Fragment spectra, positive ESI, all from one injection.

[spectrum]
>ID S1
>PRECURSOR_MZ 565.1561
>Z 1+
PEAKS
325.0710 <293> [C18H13O6+]  379.0816 <458>  391.0814 <502>
409.0918 <958>  427.1029 <1000> [C22H19O9+]  433.0922 <151> [C24H17O8+]
481.1140 <339> [C25H21O10+]  499.1237 <205> [C25H23O11+]  511.1240 <499> [C26H23O11+]
529.1346 <245> [C26H25O12+]
Interpretation: Putatively Isoschaftoside (C26H28O14, [M+H]+): O=c1cc(-c2ccc(O)cc2)oc2c(C3OC(CO)C(O)C(O)C3O)c(O)c(C3OCC(O)C(O)C3O)c(O)c12 The isomer Schaftoside (O=c1cc(-c2ccc(O)cc2)oc2c(C3OCC(O)C(O)C3O)c(O)c(C3OC(CO)C(O)C(O)C3O)c(O)c12) fits about as well. (Phenylpropanoids and polyketides > Flavonoids). Elutes at 241 s.

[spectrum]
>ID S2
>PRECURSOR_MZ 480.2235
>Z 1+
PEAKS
82.9678 <24>  93.0341 <43> [C6H5O+]  147.0444 <113> [C9H7O2+]
149.0598 <86> [C9H9O2+]  153.0910 <32>  177.0552 <173> [C10H9O3+]
181.0862 <170> [C10H13O3+]  209.0812 <1000> [C11H13O4+]  270.9258 <28>
393.0231 <42>
Interpretation: Likely formula C24H30O9 ([M+NH4]+, ion C24H34NO9+). Elutes at 247 s.

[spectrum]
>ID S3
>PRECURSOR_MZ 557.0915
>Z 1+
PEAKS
227.0526 <77> [C8H12NaO6+]  270.8665 <37>  271.0432 <191> [C9H12NaO8+]
308.0287 <117> [C15H9NaO6+•]  309.0372 <367> [C15H10NaO6+]  416.1965 <36>
471.0904 <124> [C21H20NaO11+]  513.1016 <278> [C23H22NaO12+]  550.9287 <35>
557.0912 <1000> [precursor]
Interpretation: Likely formula C24H22O14 ([M+Na]+, ion C24H22NaO14+). Likely class: Flavonoids. Elutes at 298 s.
Chance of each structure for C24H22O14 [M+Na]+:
  UNII-Y21Y84KXUM, O=C(O)CC(=O)OCC1OC(Oc2c(-c3ccc(O)cc3)oc3cc(O)cc(O)c3c2=O)C(O)C(O)C1O (49%)
  O=C(O)CC(=O)OC1C(O)C(CO)OC(Oc2c(-c3ccc(O)cc3)oc3cc(O)cc(O)c3c2=O)C1O (13%)
  O=C(O)CC(=O)OC1C(CO)OC(Oc2c(-c3ccc(O)cc3)oc3cc(O)cc(O)c3c2=O)C(O)C1O (11%)
  none of these (27%)

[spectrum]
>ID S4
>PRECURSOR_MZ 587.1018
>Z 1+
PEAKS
50.9426 <46>  82.9273 <94>  127.9244 <61>
271.0424 <412> [C9H12NaO8+]  303.0139 <76>  338.0396 <113> [C16H11NaO7+•]
339.0467 <220> [C16H12NaO7+]  501.0987 <83> [C22H22NaO12+]  543.1116 <162> [C24H24NaO13+]
587.1018 <1000> [precursor]
Interpretation: Likely formula C25H24O15 ([M+Na]+, ion C25H24NaO15+). Likely class: Flavonoids. Elutes at 299 s.
Chance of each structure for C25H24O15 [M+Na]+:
  Isorhamnetin 3-(6''-malonylglucoside), COc1cc(-c2oc3cc(O)cc(O)c3c(=O)c2OC2OC(COC(=O)CC(=O)O)C(O)C(O)C2O)ccc1O (23%)
  COc1cc(O)c2c(=O)c(OC3OC(COC(=O)CC(=O)O)C(O)C(O)C3O)c(-c3ccc(O)c(O)c3)oc2c1 (in silico) (9%)
  COc1ccc(-c2oc3cc(O)cc(O)c3c(=O)c2OC2OC(COC(=O)CC(=O)O)C(O)C(O)C2O)cc1O (in silico) (3%)
  none of these (65%)

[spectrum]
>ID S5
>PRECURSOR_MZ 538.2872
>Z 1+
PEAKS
85.0291 <478> [C4H5O2+]  103.0395 <540> [C4H7O3+]  127.0392 <892> [C6H7O3+]
145.0497 <1000> [C6H9O4+]  163.0603 <961> [C6H11O5+]  187.0603 <112> [C8H11O5+]
205.0709 <89> [C8H13O6+]  271.0812 <106> [C12H15O7+]  289.0919 <92> [C12H17O8+]
307.1021 <259> [C12H19O9+]
Interpretation: Likely formula C24H40O12 ([M+NH4]+, ion C24H44NO12+). Elutes at 338 s.

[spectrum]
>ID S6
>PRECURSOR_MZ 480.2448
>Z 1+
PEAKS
85.0290 <365> [C4H5O2+]  95.0861 <126> [C7H11+]  105.0187 <306> [C3H5O4+]
109.0288 <161> [C6H5O2+]  127.0393 <486> [C6H7O3+]  145.0496 <231> [C6H9O4+]
161.1326 <486> [C12H17+]  179.1432 <1000> [C12H19O+]  197.1537 <572> [C12H21O2+]
231.0498 <174> [C9H11O7+]
Interpretation: Likely formula C21H34O11 ([M+NH4]+, ion C21H38NO11+). Elutes at 341 s.

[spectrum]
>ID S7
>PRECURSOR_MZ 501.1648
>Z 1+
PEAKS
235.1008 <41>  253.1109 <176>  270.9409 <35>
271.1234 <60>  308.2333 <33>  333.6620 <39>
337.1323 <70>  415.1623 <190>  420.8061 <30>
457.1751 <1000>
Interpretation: Unassigned. Elutes at 342 s.

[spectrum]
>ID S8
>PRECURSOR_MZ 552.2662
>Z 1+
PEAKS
95.0863 <103> [C7H11+]  127.0393 <198> [C6H7O3+]  141.0184 <87> [C6H5O4+]
161.1327 <286> [C12H17+]  179.1428 <387> [C12H19O+]  197.1537 <148> [C12H21O2+]
287.1643 <96> [C18H23O3+]  305.1754 <396>  323.1856 <1000> [C18H27O5+]
341.1964 <636> [C18H29O6+]
Interpretation: Likely formula C24H38O13 ([M+NH4]+, ion C24H42NO13+). Elutes at 347 s.

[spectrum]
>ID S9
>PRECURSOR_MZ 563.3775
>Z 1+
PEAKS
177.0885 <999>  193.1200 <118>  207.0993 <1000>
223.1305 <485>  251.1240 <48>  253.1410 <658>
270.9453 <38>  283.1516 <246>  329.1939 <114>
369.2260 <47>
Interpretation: No confident match or formula. Elutes at 354 s.

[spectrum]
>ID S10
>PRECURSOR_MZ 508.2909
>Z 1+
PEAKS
71.0499 <68> [C4H7O+]  85.0291 <106> [C4H5O2+]  134.0603 <1000> [C8H8NO+]
136.0759 <313> [C8H10NO+]  162.0552 <168> [C9H8NO2+]  180.0658 <183> [C9H10NO3+]
280.1183 <210> [C14H18NO5+]  318.2429 <211> [C20H32NO2+]  344.2226 <279> [C21H30NO3+]
362.2329 <110> [C21H32NO4+]
Interpretation: Likely formula C27H41NO8 ([M+H]+, ion C27H42NO8+). Elutes at 463 s.
Chance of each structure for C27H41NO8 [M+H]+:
  CCCCCCCCCCCC(=O)NC(=Cc1ccc(OC2OC(C)C(O)C(O)C2O)cc1)C(=O)O (in silico) (19%)
  none of these (81%)

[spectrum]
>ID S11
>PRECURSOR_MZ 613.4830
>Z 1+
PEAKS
81.0705 <156> [C6H9+]  95.0861 <152> [C7H11+]  109.1016 <162> [C8H13+]
135.1171 <112> [C10H15+]  259.2064 <127> [C18H27O+]  261.2216 <170> [C18H29O+]
335.2585 <258> [C21H35O3+]  337.2741 <142> [C21H37O3+]  595.4726 <107> [C39H63O4+]
613.4831 <1000> [precursor]
Interpretation: Likely formula C39H64O5 ([M+H]+, ion C39H65O5+). Likely class: Glycerolipids. Elutes at 464 s.

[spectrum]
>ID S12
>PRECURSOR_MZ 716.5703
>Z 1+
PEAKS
109.1016 <25>  121.1016 <22>  239.2369 <25>
264.2682 <23>  272.2585 <36>  282.2791 <46> [C18H36NO+]
518.4926 <25>  536.5042 <601> [C34H66NO3+]  554.5148 <193> [C34H68NO4+]
575.5038 <1000> [C37H67O4+]
Interpretation: The ion is C40H78NO9+. Likely class: Sphingolipids. Elutes at 471 s.

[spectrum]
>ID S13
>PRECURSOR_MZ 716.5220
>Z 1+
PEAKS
67.0550 <61> [C5H7+]  71.0863 <59> [C5H11+]  81.0706 <110> [C6H9+]
95.0861 <123> [C7H11+]  109.1016 <74> [C8H13+]  272.2587 <66> [C16H34NO2+]
282.2791 <94> [C18H36NO+]  536.5043 <654> [C34H66NO3+]  554.5145 <112> [C34H68NO4+]
575.5042 <1000> [C37H67O4+]
Interpretation: Lipid: PE 34:2 (C39H74NO8P, [M+H]+). Only the total of carbons and double bonds is known. Elutes at 475 s.

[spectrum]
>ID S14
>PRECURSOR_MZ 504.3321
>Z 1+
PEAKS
125.9114 <55>  135.0809 <146> [C9H11O+]  138.0915 <98>
173.0966 <76> [C12H13O+]  191.1068 <1000> [C12H15O2+]  224.0330 <51>
309.2066 <66> [C18H29O4+]  444.3841 <485>  445.9328 <57>
486.3943 <191>
Interpretation: Likely formula C29H42O6 ([M+NH4]+, ion C29H46NO6+). Likely class: Benzene and substituted derivatives. Elutes at 483 s.

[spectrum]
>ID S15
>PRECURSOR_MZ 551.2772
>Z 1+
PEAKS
98.9847 <797> [H4O4P+]  135.0807 <84> [C9H11O+]  155.0469 <147> [C4H12O4P+]
161.0963 <31>  173.0963 <101> [C12H13O+]  191.1068 <1000> [C12H15O2+]
211.1095 <55> [C8H20O4P+]  305.1537 <30>
Interpretation: Likely formula C29H43O8P ([M+H]+, ion C29H44O8P+). Elutes at 484 s.
Chance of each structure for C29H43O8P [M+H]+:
  CCCCOP(=O)(OCCCC)OCC(O)COc1ccc(C(C)(C)c2ccc(OCC3CO3)cc2)cc1 (in silico) (20%)
  none of these (80%)

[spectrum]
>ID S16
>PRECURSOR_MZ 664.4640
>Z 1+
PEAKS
57.0708 <368> [C4H9+]  87.0447 <209> [C4H7O2+]  89.0603 <1000> [C4H9O2+]
121.0651 <141> [C8H9O+]  133.0862 <933> [C6H13O3+]  165.0913 <146> [C10H13O2+]
177.1125 <336> [C8H17O4+]  233.1904 <301>  277.2165 <529> [C18H29O2+]
647.4384 <130> [C34H63O11+]
Interpretation: Level 3: related to the [M+NH4]+ ion of Nonoxynol-9, CCCCCCCCCc1ccc(OCCOCCOCCOCCOCCOCCOCCOCCOCCO)cc1, with +CH2O (+30.0106 Da). So [M+NH4]+ of C34H62O11. The link is tentative. Elutes at 489 s.

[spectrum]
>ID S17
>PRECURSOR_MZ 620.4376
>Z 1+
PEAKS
57.0708 <376> [C4H9+]  87.0446 <184> [C4H7O2+]  89.0603 <942> [C4H9O2+]
133.0862 <1000> [C6H13O3+]  165.0913 <205> [C10H13O2+]  177.1123 <348> [C8H17O4+]
233.1901 <260> [C16H25O+]  277.2166 <585> [C18H29O2+]  603.4106 <247> [C32H59O10+]
620.4355 <169> [precursor]
Interpretation: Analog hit: Nonoxynol-9 | CCCCCCCCCc1ccc(OCCOCCOCCOCCOCCOCCOCCOCCOCCO)cc1 | [M+NH4]+ | delta -14.0157 | -CH2. That gives C32H58O10 ([M+NH4]+). Suggests one CH2 fewer (demethylated form or lower homolog). The scaffold is a hypothesis. Elutes at 490 s.

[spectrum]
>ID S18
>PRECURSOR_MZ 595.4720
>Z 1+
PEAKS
81.0705 <113> [C6H9+]  93.0704 <106> [C7H9+]  95.0861 <123> [C7H11+]
107.0860 <85> [C8H11+]  109.1016 <87> [C8H13+]  121.1015 <124> [C9H13+]
135.1170 <99> [C10H15+]  261.2213 <83> [C18H29O+]  539.4461 <102> [C36H59O3+]
595.4726 <1000> [precursor]
Interpretation: The ion is C39H63O4+. Likely class: Glycerolipids. Elutes at 502 s.

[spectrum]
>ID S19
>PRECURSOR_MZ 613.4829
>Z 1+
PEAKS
81.0706 <154> [C6H9+]  95.0861 <148> [C7H11+]  109.1017 <159> [C8H13+]
121.1014 <109> [C9H13+]  259.2064 <119> [C18H27O+]  261.2218 <177> [C18H29O+]
335.2581 <236> [C21H35O3+]  337.2743 <166> [C21H37O3+]  595.4728 <117> [C39H63O4+]
613.4833 <1000> [precursor]
Interpretation: The ion is C39H65O5+. Likely class: Glycerolipids. Elutes at 504 s.

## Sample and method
Species: Lolium multiflorum
Mass spectrometer: Orbitrap Fusion
Material: leaf
Setting: botanical garden, adult live plants
Title: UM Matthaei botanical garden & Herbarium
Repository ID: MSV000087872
